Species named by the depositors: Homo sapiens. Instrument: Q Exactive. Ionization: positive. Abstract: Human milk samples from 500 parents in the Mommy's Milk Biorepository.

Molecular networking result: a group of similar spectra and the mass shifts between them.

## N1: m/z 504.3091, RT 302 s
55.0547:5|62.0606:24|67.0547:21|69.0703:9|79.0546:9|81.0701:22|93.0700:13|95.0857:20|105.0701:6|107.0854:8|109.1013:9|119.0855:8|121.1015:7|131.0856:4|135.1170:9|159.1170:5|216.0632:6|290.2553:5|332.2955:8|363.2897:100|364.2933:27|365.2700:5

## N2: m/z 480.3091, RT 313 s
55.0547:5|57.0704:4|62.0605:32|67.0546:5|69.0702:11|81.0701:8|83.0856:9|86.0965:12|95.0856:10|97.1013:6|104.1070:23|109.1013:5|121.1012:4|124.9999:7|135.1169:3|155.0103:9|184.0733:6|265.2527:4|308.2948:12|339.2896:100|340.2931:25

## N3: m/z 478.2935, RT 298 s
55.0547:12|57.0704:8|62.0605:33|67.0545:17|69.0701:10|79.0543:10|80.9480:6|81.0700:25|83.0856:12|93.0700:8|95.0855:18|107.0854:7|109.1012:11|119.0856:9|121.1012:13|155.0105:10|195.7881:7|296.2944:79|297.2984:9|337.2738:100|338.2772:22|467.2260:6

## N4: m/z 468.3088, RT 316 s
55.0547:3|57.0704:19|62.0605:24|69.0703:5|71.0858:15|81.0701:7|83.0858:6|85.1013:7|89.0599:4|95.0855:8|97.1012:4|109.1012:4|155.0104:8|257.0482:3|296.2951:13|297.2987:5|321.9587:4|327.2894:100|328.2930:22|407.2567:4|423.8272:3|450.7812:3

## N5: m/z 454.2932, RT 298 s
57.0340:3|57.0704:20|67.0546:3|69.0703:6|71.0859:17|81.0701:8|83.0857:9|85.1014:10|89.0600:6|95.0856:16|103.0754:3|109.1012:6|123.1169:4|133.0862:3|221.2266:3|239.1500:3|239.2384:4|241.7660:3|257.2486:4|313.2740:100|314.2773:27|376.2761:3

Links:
N4 - N5: 14.0157 (+CH2)
N1 - N4: 36.0002 (+C3)
N2 - N4: 12.0003 (+C)
N1 - N3: 26.0156 (+C2H2)

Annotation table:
N5: Level 3: LPE 16:0 | C21H44NO7P | [M+H]+.
N4: Assigned ions: 327.2894 C20H39O3+, 296.2951 C19H38NO+, 155.0104 C3H8O5P+, 71.0858 C5H11+, 62.0605 C2H8NO+, 57.0704 C4H9+. Fragments are those of a lysophosphatidylethanolamine. Mass fits LPE 17:0, C22H46NO7P, as [M+H]+. The spectrum gives chain length, not branching or attachment site.
N1: Lipid: LPE 20:3 (C25H46NO7P, [M+H]+). The chain is known only by its carbons and double bonds.
N2: Composition C23H47NO7P+; not identified further.
N3: LPE 18:2, C23H44NO7P, [M+H]+; lysophosphatidylethanolamine by its class-specific fragments. The chain is known only by its carbons and double bonds.
